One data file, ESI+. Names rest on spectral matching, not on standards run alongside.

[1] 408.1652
data = [(167.0704, 100, "C9H11O3+"), (355.1177, 63, "C20H19O6+ loss of 2 H2O + NH3"), (313.1072, 38, "C18H17O5+ loss of C2H9NO3"), (356.1210, 16), (373.1284, 13, "C20H21O7+ loss of H2O + NH3"), (181.0863, 9, "C10H13O3+"), (109.0648, 7, "C7H9O+"), (361.1642, 7), (314.1107, 7), (107.0856, 7, "C8H11+"), (189.0913, 6, "C12H13O2+"), (123.0806, 6, "C8H11O+"), (121.1013, 6, "C9H13+"), (281.0808, 5, "C17H13O4+ loss of C3H13NO4"), (99.0442, 5, "C5H7O2+"), (125.0964, 5, "C8H13O+"), (285.1118, 5, "C17H17O4+ loss of C3H9NO4"), (193.0865, 5, "C11H13O3+")]
Call: C20H26NO8+; most likely C20H22O8 as [M+NH4]+. No structure assigned. Retention time: 3.3 min.

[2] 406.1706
data = [(167.0704, 100, "C9H11O3+"), (227.0914, 47, "C11H15O5+ loss of C6H13NO5"), (177.0550, 28, "C10H9O3+"), (209.0807, 25, "C11H13O4+ loss of C6H15NO6"), (149.0600, 11, "C9H9O2+"), (91.8875, 10), (98.9749, 5)]
Call: C17H28NO10+; most likely C17H24O10 as [M+NH4]+. No structure assigned. Retention time: 0.9 min.
Structure candidates for C17H24O10 [M+NH4]+, most likely first: COc1cc(CCC(=O)O)cc(OC)c1OC1OC(CO)C(O)C(O)C1O (in silico) (0.16); COc1cc(CCC(=O)OC2OC(CO)C(O)C(O)C2O)cc(OC)c1O (in silico) (0.03); none of these (0.81)

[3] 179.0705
data = [(147.0443, 100, "C9H7O2+ loss of CH4O"), (161.0597, 61, "C10H9O2+ loss of H2O"), (179.0705, 57, "C10H11O3+ precursor"), (119.0494, 31, "C8H7O+ loss of C2H4O2"), (55.0183, 30, "C3H3O+ loss of C7H8O2"), (133.0651, 23, "C9H9O+ loss of CH2O2"), (105.0700, 17, "C8H9+ loss of C2H2O3"), (148.0477, 11), (91.0543, 11, "C7H7+ loss of C3H4O3"), (111.9685, 10), (99.0441, 10), (121.1014, 8), (162.0631, 7), (133.1015, 7), (85.0285, 7, "C4H5O2+ loss of C6H6O"), (89.0597, 5), (95.0491, 5, "C6H7O+ loss of C4H4O2"), (123.0442, 5, "C7H7O2+ loss of C3H4O")]
Call: Level 3: C10H10O3 | [M+H]+ | Coniferyl aldehyde or isomer | COc1cc(C=CC=O)ccc1O. Retention time: 3.0 min.

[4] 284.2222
data = [(284.2221, 100, "C16H30NO3+ precursor"), (256.2271, 87, "C15H30NO2+ loss of CO"), (266.2115, 30, "C16H28NO2+ loss of H2O"), (238.2166, 26, "C15H28NO+ loss of CH2O2"), (69.0702, 14, "C5H9+"), (89.0597, 14), (95.0855, 13, "C7H11+ loss of C9H19NO3"), (267.1952, 12, "C16H27O3+ loss of NH3"), (133.0861, 11), (83.0856, 11, "C6H11+"), (121.1014, 10, "C9H13+ loss of C7H17NO3"), (57.0704, 9, "C4H9+"), (81.0700, 9, "C6H9+"), (249.1848, 9, "C16H25O2+ loss of H2O + NH3"), (71.0858, 8, "C5H11+"), (93.0699, 8, "C7H9+ loss of C9H21NO3"), (109.1014, 7, "C8H13+ loss of C8H17NO3"), (55.0547, 7, "C4H7+")]
Call: Composition C16H30NO3+; not identified further. Retention time: 4.7 min.

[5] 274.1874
data = [(70.0654, 100, "C4H8N+"), (274.1875, 100, "C11H24N5O3+ precursor"), (130.0502, 84, "C5H8NO3+ loss of C6H16N4"), (113.0710, 51, "C5H9N2O+ loss of C6H15N3O2"), (97.0285, 50, "C5H5O2+ loss of C6H19N5O"), (175.1192, 46, "C6H15N4O2+ loss of C5H9NO"), (238.0711, 41), (72.0810, 35, "C4H10N+"), (84.0445, 34, "C4H6NO+ loss of C7H18N4O2"), (258.1337, 28), (256.1295, 27), (257.1127, 22), (84.0808, 22, "C5H10N+ loss of C6H14N4O3"), (129.1025, 20, "C6H13N2O+ loss of C5H11N3O2"), (116.0707, 20, "C5H10NO2+ loss of C6H14N4O"), (256.0815, 19), (215.0941, 19), (146.0926, 18, "C5H12N3O2+ loss of C6H12N2O")]
Call: C11H24N5O3+; most likely C11H23N5O3 as [M+H]+. No structure assigned. Retention time: 0.3 min.

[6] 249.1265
data = [(104.0529, 100, "C4H10NS+ loss of C6H11NO3"), (56.0500, 43, "C3H6N+ loss of C7H15NO3S"), (249.1233, 16), (125.0964, 15), (72.0810, 12, "C4H10N+ loss of C6H11NO3S"), (107.0856, 11), (61.0111, 10, "C2H5S+ loss of C8H16N2O3"), (201.1240, 9, "C9H17N2O3+ loss of CH4S"), (215.0914, 9), (105.0565, 6), (197.0818, 5), (81.0338, 5), (118.0865, 5, "C5H12NO2+ loss of C5H9NOS"), (169.0864, 5), (74.0604, 5, "C3H8NO+ loss of C7H13NO2S"), (203.1219, 4, "C9H19N2OS+ loss of CH2O2")]
Call: [M+H]+ of C10H20N2O3S. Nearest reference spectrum met-val, CSCCC(N)C(=O)NC(C(=O)O)C(C)C; the fit is partial, so an isomer is as likely. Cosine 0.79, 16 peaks. Retention time: 0.6 min.

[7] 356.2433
data = [(356.2433, 100, "C19H34NO5+ precursor"), (328.2485, 44, "C18H34NO4+ loss of CO"), (338.2329, 40, "C19H32NO4+ loss of H2O"), (167.1069, 21, "C10H15O2+ loss of C9H19NO3"), (184.1336, 17, "C10H18NO2+ loss of C9H16O3"), (95.0856, 15, "C7H11+"), (310.2377, 12, "C18H32NO3+ loss of CH2O2"), (329.2515, 12), (339.2361, 11), (90.9767, 11), (121.1015, 11, "C9H13+"), (109.1013, 10, "C8H13+"), (81.0701, 10, "C6H9+"), (127.1120, 10, "C8H15O+"), (107.0857, 10, "C8H11+"), (125.0964, 10, "C8H13O+"), (320.2224, 10, "C19H30NO3+ loss of 2 H2O"), (119.0859, 9, "C9H11+")]
Call: Composition C19H34NO5+; not identified further. Retention time: 4.1 min.

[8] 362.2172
data = [(157.0860, 100, "C8H13O3+"), (249.1850, 51, "C16H25O2+ loss of CH7NO5"), (111.0806, 48, "C7H11O+"), (163.1119, 30, "C11H15O+ loss of C6H17NO6"), (95.0855, 28, "C7H11+"), (97.0649, 27, "C6H9O+"), (139.1121, 27, "C9H15O+"), (139.0756, 26, "C8H11O2+"), (327.1803, 25, "C17H27O6+ loss of H2O + NH3"), (125.0963, 24, "C8H13O+"), (107.0855, 24, "C8H11+"), (327.2163, 21), (121.1014, 20, "C9H13+"), (81.0701, 20, "C6H9+"), (291.1948, 20), (93.0699, 19, "C7H9+"), (155.1069, 19, "C9H15O2+"), (123.0806, 18, "C8H11O+")]
Call: C17H32NO7+; most likely C17H28O7 as [M+NH4]+. No structure assigned. Retention time: 3.7 min.
Structure candidates for C17H28O7 [M+NH4]+, most likely first: Monic acid A, CC(=CC(=O)O)CC1OCC(CC2OC2C(C)C(C)O)C(O)C1O (0.28); none of these (0.72)

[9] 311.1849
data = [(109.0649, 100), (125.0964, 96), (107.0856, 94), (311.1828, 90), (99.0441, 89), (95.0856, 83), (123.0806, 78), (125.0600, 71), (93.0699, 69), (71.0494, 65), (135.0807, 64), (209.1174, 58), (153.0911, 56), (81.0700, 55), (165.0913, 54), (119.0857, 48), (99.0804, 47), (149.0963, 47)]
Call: Unassigned. Retention time: 2.9 min.

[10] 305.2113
data = [(149.0963, 100, "C10H13O+ loss of C9H16O2"), (90.9766, 32), (180.1021, 22), (150.0998, 10), (95.0855, 5, "C7H11+"), (93.0700, 5, "C7H9+"), (119.0859, 5, "C9H11+ loss of C10H18O3"), (289.1795, 4, "C18H25O3+ loss of CH4"), (121.1015, 4, "C9H13+ loss of C10H16O3"), (81.0701, 4, "C6H9+")]
Call: C19H29O3+; most likely C19H28O3 as [M+H]+. No structure assigned. Retention time: 4.2 min.
Structure candidates for C19H28O3 [M+H]+, most likely first: Cc1cc(C)c2c(c1C)OC(C)(CCCC(C)C(=O)O)CC2 (in silico) (0.15); none of these (0.85)

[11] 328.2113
data = [(328.2117, 100, "C17H30NO5+ precursor"), (138.0917, 60, "C8H12NO+ loss of C9H18O4"), (95.0855, 59, "C7H11+"), (142.1228, 53, "C8H16NO+ loss of C9H14O4"), (99.0441, 50, "C5H7O2+"), (125.0963, 48, "C8H13O+"), (123.0807, 46, "C8H11O+"), (155.1068, 44, "C9H15O2+ loss of C8H15NO3"), (96.0808, 41, "C6H10N+"), (310.2011, 40, "C17H28NO4+ loss of H2O"), (109.0649, 40, "C7H9O+"), (111.0805, 40, "C7H11O+"), (93.0699, 39, "C7H9+"), (81.0700, 38, "C6H9+"), (107.0855, 36, "C8H11+"), (109.1013, 36, "C8H13+"), (293.1750, 36, "C17H25O4+ loss of H2O + NH3"), (149.0963, 36, "C10H13O+ loss of C7H17NO4")]
Call: Composition C17H30NO5+; not identified further. This ion alone may not settle the call. Retention time: 3.3 min.

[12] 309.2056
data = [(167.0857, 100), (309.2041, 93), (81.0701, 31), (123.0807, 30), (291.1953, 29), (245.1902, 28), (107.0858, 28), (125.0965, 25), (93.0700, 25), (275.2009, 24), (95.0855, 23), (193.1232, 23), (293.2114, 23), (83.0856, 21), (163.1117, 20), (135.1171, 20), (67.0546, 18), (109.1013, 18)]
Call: Not annotated. Retention time: 4.4 min.

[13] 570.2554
data = [(177.0912, 100, "C11H13O2+"), (193.0864, 56, "C11H13O3+"), (167.0704, 47, "C9H11O3+"), (178.0946, 12), (221.1174, 11, "C13H17O3+"), (361.1643, 11, "C20H25O6+"), (181.0861, 8, "C10H13O3+"), (194.0900, 7), (161.0597, 6, "C10H9O2+"), (189.0914, 5, "C12H13O2+"), (211.0969, 5, "C11H15O4+")]
Call: C27H40NO12+; most likely C27H36O12 as [M+NH4]+. No structure assigned. Retention time: 2.9 min.

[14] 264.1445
data = [(200.1286, 100, "C10H18NO3+ loss of CH2O2 + H2O"), (246.1336, 88, "C11H20NO5+ loss of H2O"), (228.1231, 43, "C11H18NO4+ loss of 2 H2O"), (218.1387, 26, "C10H20NO4+ loss of CH2O2"), (86.0965, 26, "C5H12N+ loss of C6H10O6"), (131.0580, 17), (182.1178, 14, "C10H16NO2+ loss of CH6O4"), (247.1372, 12), (201.1322, 10), (132.1022, 10, "C6H14NO2+ loss of C5H8O4"), (122.0715, 9), (101.0597, 9, "C5H9O2+ loss of C6H13NO4"), (118.0865, 8, "C5H12NO2+ loss of C6H10O4"), (264.1458, 8, "C11H22NO6+ precursor"), (88.0393, 7, "C3H6NO2+ loss of C8H16O4"), (201.1237, 7), (81.0336, 6, "C5H5O+ loss of C6H17NO5"), (229.1266, 6)]
Call: C11H22NO6+; most likely C11H21NO6 as [M+H]+. No structure assigned. Retention time: 0.4 min.
Structure candidates for C11H21NO6 [M+H]+, most likely first: CC(C)CC(NCC(=O)C(O)C(O)CO)C(=O)O (0.19); CC(C)CC(NCC1(O)OCC(O)C1O)C(=O)O (in silico) (0.06); none of these (0.75)

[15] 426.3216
data = [(355.2632, 100, "C24H35O2+ loss of H9NO3"), (197.1543, 37, "C12H21O2+"), (373.2742, 33, "C24H37O3+ loss of 2 H2O + NH3"), (356.2664, 25), (113.0599, 23, "C6H9O2+"), (183.1019, 21, "C10H15O3+"), (121.1014, 18, "C9H13+"), (133.1014, 17, "C10H13+"), (109.1013, 17, "C8H13+"), (107.0856, 14, "C8H11+"), (159.1169, 14, "C12H15+"), (89.0597, 14), (81.0700, 13, "C6H9+"), (95.0855, 13, "C7H11+"), (119.0857, 12, "C9H11+"), (125.0964, 12, "C8H13O+"), (93.0699, 12, "C7H9+"), (99.0441, 12, "C5H7O2+")]
Call: Composition C24H44NO5+; not identified further. Retention time: 4.3 min.

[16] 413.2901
data = [(125.0964, 100, "C8H13O+"), (89.0598, 57), (127.1119, 52, "C8H15O+"), (155.1069, 36, "C9H15O2+"), (209.1173, 34, "C12H17O3+"), (123.0806, 34, "C8H11O+"), (107.0856, 32, "C8H11+"), (133.1015, 31, "C10H13+"), (93.0698, 30, "C7H9+"), (99.0440, 30, "C5H7O2+"), (189.1278, 28, "C13H17O+"), (121.1014, 28, "C9H13+"), (133.0863, 26), (149.0963, 26, "C10H13O+"), (173.1329, 26, "C13H17+"), (109.0650, 25, "C7H9O+"), (95.0856, 25, "C7H11+"), (127.0756, 24, "C7H11O2+")]
Call: Ion formula probably C23H41O6+. Retention time: 3.2 min.

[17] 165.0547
data = [(123.0442, 100, "C7H7O2+ loss of C2H2O"), (119.0494, 35, "C8H7O+ loss of CH2O2"), (148.0759, 25), (101.0598, 25), (95.0492, 23, "C6H7O+ loss of C3H2O2"), (59.0496, 23), (147.0439, 19, "C9H7O2+ loss of H2O"), (87.0441, 19), (69.0338, 14, "C4H5O+ loss of C5H4O2"), (97.0285, 12, "C5H5O2+ loss of C4H4O"), (120.0810, 12), (61.0288, 11, "C2H5O2+ loss of C7H4O"), (84.9598, 9), (124.0477, 9), (103.0390, 8), (73.0286, 5, "C3H5O2+ loss of C6H4O"), (91.0542, 5, "C7H7+ loss of C2H2O3"), (165.0550, 5, "C9H9O3+ precursor")]
Call: Formula only (level 4): ion C9H9O3+; adduct uncertain. Retention time: 0.4 min.

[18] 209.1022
data = [(87.0441, 100, "C4H7O2+ loss of C4H10O4"), (103.0390, 81, "C4H7O3+ loss of C4H10O3"), (110.0602, 80), (149.0599, 60), (101.0598, 42, "C5H9O2+ loss of C3H8O4"), (105.0337, 31, "C7H5O+ loss of CH12O5"), (163.0965, 30, "C7H15O4+ loss of CH2O2"), (89.0597, 29, "C4H9O2+ loss of C4H8O4"), (59.0496, 28, "C3H7O+ loss of C5H10O5"), (55.0547, 28, "C4H7+ loss of C4H10O6"), (108.0808, 22), (103.0754, 16, "C5H11O2+ loss of C3H6O4"), (192.1023, 14), (167.0704, 12), (77.0599, 12, "C3H9O2+ loss of C5H8O4"), (192.0660, 11), (193.0977, 10), (175.0968, 10)]
Call: Composition C8H17O6+; not identified further. Retention time: 0.6 min.

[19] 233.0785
data = [(233.0784, 100, "C11H14NaO4+ precursor"), (145.1014, 18), (187.1484, 14), (81.0700, 14, "C6H9+ loss of C5H5NaO4"), (105.0700, 12, "C8H9+ loss of C3H5NaO4"), (133.1015, 12), (119.0858, 9, "C9H11+ loss of C2H3NaO4"), (109.1014, 8, "C8H13+ loss of C3HNaO4"), (147.1170, 7), (107.0857, 7, "C8H11+ loss of C3H3NaO4"), (95.0855, 6, "C7H11+ loss of C4H3NaO4"), (131.0858, 6, "C10H11+ loss of CH3NaO4"), (159.1169, 6), (173.1326, 5), (93.0699, 5, "C7H9+ loss of C4H5NaO4"), (189.1641, 5), (215.1434, 4), (67.0546, 4, "C5H7+ loss of C6H7NaO4")]
Call: C11H14NaO4+; most likely C11H14O4 as [M+Na]+. No structure assigned. Retention time: 3.3 min.

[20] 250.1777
data = [(250.1779, 100, "C13H25NNaO2+ precursor"), (81.0702, 13, "C6H9+ loss of C7H16NNaO2"), (133.1018, 9, "C10H13+ loss of C3H12NNaO2"), (59.0497, 8, "C3H7O+ loss of C10H18NNaO"), (95.0857, 8, "C7H11+ loss of C6H14NNaO2"), (93.0703, 8, "C7H9+ loss of C6H16NNaO2"), (67.0548, 7, "C5H7+ loss of C8H18NNaO2"), (232.1335, 6), (210.0770, 6), (228.9209, 6), (69.0703, 6, "C5H9+ loss of C8H16NNaO2"), (107.0859, 5, "C8H11+ loss of C5H14NNaO2"), (119.0860, 5, "C9H11+ loss of C4H14NNaO2"), (71.0859, 5, "C5H11+ loss of C8H14NNaO2"), (80.9485, 5), (211.8524, 5), (208.8477, 5), (57.0705, 5, "C4H9+ loss of C9H16NNaO2")]
Call: Composition C13H25NNaO2+; not identified further. This ion alone may not settle the call. Retention time: 4.4 min.

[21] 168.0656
data = [(168.0656, 100, "C8H10NO3+ precursor"), (150.0551, 39, "C8H8NO2+ loss of H2O"), (96.0444, 22, "C5H6NO+ loss of C3H4O2"), (152.0707, 10), (122.0602, 9, "C7H8NO+ loss of CH2O2"), (109.0761, 7), (150.0915, 5), (151.0867, 4), (151.0583, 4), (126.0552, 3, "C6H8NO2+ loss of C2H2O"), (152.0817, 3), (110.0601, 3, "C6H8NO+ loss of C2H2O2"), (89.0597, 2), (69.0450, 2), (126.1027, 2), (123.0918, 2), (108.0444, 2, "C6H6NO+ loss of C2H4O2"), (55.0547, 2, "C4H7+ loss of C4H3NO3")]
Call: Composition C8H10NO3+; not identified further. Retention time: 0.3 min.

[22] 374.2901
data = [(155.1068, 100, "C9H15O2+"), (95.0855, 83, "C7H11+"), (125.0963, 70, "C8H13O+"), (109.1014, 64, "C8H13+"), (107.0855, 50, "C8H11+"), (293.2115, 46, "C18H29O3+ loss of C2H11NO2"), (99.0441, 45, "C5H7O2+"), (119.0860, 44, "C9H11+"), (123.0806, 43, "C8H11O+"), (81.0702, 38, "C6H9+"), (169.0862, 37, "C9H13O3+"), (161.0963, 36, "C11H13O+"), (67.0545, 36, "C5H7+"), (137.0963, 36, "C9H13O+"), (93.0699, 33, "C7H9+"), (133.1015, 33, "C10H13+"), (97.1013, 33, "C7H13+"), (151.0757, 32, "C9H11O2+")]
Call: Composition C20H40NO5+; not identified further. Retention time: 4.2 min.

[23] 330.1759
data = [(173.0811, 100, "C8H13O4+ loss of C4H15NO5"), (155.0704, 76, "C8H11O3+ loss of C4H17NO6"), (97.0285, 57, "C5H5O2+"), (113.0598, 40, "C6H9O2+"), (87.0441, 34, "C4H7O2+"), (129.1024, 23), (183.0656, 22, "C9H11O4+ loss of C3H17NO5"), (115.0392, 19, "C5H7O3+"), (201.0764, 18, "C9H13O5+ loss of C3H15NO4"), (59.0496, 18, "C3H7O+"), (295.1393, 18, "C12H23O8+ loss of H2O + NH3"), (125.0236, 17, "C6H5O3+"), (57.0340, 15, "C3H5O+"), (147.0766, 15), (143.0706, 15, "C7H11O3+ loss of C5H17NO6"), (277.1281, 14, "C12H21O7+ loss of 2 H2O + NH3"), (99.0441, 14, "C5H7O2+"), (269.1129, 14)]
Call: C12H28NO9+; most likely C12H24O9 as [M+NH4]+. No structure assigned. Retention time: 0.4 min.

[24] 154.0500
data = [(140.0345, 100, "C6H6NO3+ loss of CH2"), (112.0394, 34, "C5H6NO2+ loss of C2H2O"), (113.9639, 26), (154.0499, 13, "C7H8NO3+ precursor"), (99.0441, 10, "C5H7O2+ loss of C2HNO"), (72.9374, 9), (141.0379, 8), (95.0491, 8, "C6H7O+ loss of CHNO2"), (97.0648, 6), (67.0546, 6, "C5H7+ loss of C2HNO3"), (109.0649, 6), (95.0855, 6), (81.0700, 5), (131.9745, 5), (109.1014, 5), (93.0699, 4), (137.0601, 4)]
Call: C7H8NO3+; most likely C7H7NO3 as [M+H]+. No structure assigned. Retention time: 1.7 min.

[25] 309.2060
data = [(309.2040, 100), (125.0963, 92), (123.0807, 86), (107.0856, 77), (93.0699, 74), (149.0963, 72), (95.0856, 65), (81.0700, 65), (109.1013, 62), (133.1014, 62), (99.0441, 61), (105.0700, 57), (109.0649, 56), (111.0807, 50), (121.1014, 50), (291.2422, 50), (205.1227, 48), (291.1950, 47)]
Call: Unassigned. Retention time: 3.8 min.

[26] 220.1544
data = [(156.1019, 100, "C8H14NO2+ loss of C2H8O2"), (86.0965, 60, "C5H12N+ loss of C5H10O4"), (60.0448, 59, "C2H6NO+ loss of C8H16O3"), (202.1078, 59), (132.1021, 53, "C6H14NO2+ loss of C4H8O2"), (141.0549, 46), (112.0758, 41, "C6H10NO+ loss of C4H12O3"), (185.0813, 39), (173.1287, 33), (167.0704, 30), (174.1128, 29, "C8H16NO3+ loss of C2H6O"), (101.0598, 28, "C5H9O2+ loss of C5H13NO2"), (184.0972, 26), (100.0757, 25, "C5H10NO+ loss of C5H12O3"), (203.0819, 23), (84.0809, 22, "C5H10N+ loss of C5H12O4"), (139.0757, 20, "C8H11O2+ loss of C2H11NO2"), (174.1321, 18)]
Call: C10H22NO4+; most likely C10H21NO4 as [M+H]+. No structure assigned. Retention time: 0.5 min.

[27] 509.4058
data = [(89.0597, 100), (133.0862, 61), (57.0703, 46, "C4H9+"), (71.0858, 43, "C5H11+"), (103.0390, 35, "C4H7O3+"), (90.9766, 30), (85.1013, 29, "C6H13+"), (99.0441, 21, "C5H7O2+"), (87.0441, 13, "C4H7O2+"), (158.9639, 12), (69.0702, 11, "C5H9+"), (226.9512, 8), (177.1128, 8), (131.0704, 7, "C6H11O3+"), (97.1011, 6, "C7H13+"), (70.0654, 6), (103.0754, 5, "C5H11O2+"), (117.0912, 5, "C6H13O2+")]
Call: C27H57O8+; most likely C27H56O8 as [M+H]+. No structure assigned. Retention time: 6.2 min.
Structure candidates for C27H56O8 [M+H]+, most likely first: CCCCCCCCCCCCCOCCOCCOCCOCCOCCOCCOCCO (0.30); CC(C)CCCCCCCCCCOCCOCCOCCOCCOCCOCCOCCO (0.10); none of these (0.60)

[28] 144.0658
data = [(98.0601, 100, "C5H8NO+ loss of CH2O2"), (99.0441, 32, "C5H7O2+ loss of CH3NO"), (85.0285, 18, "C4H5O2+ loss of C2H5NO"), (144.0657, 14, "C6H10NO3+ precursor"), (70.0654, 11, "C4H8N+ loss of C2H2O3"), (71.0494, 9, "C4H7O+ loss of C2H3NO2"), (86.0601, 9, "C4H8NO+ loss of C2H2O2"), (127.0392, 9, "C6H7O3+ loss of NH3"), (97.0649, 8), (126.0552, 8, "C6H8NO2+ loss of H2O"), (69.0702, 8, "C5H9+ loss of CHNO3"), (84.9598, 7), (100.1121, 7), (81.0700, 6), (99.0634, 6), (69.0338, 5, "C4H5O+ loss of C2H5NO2"), (100.0757, 4, "C5H10NO+ loss of CO2"), (127.0756, 4)]
Call: Composition C6H10NO3+; not identified further. Retention time: 0.4 min.

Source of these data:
Organism or sample type: Homo sapiens
MS platform: Q Exactive
Study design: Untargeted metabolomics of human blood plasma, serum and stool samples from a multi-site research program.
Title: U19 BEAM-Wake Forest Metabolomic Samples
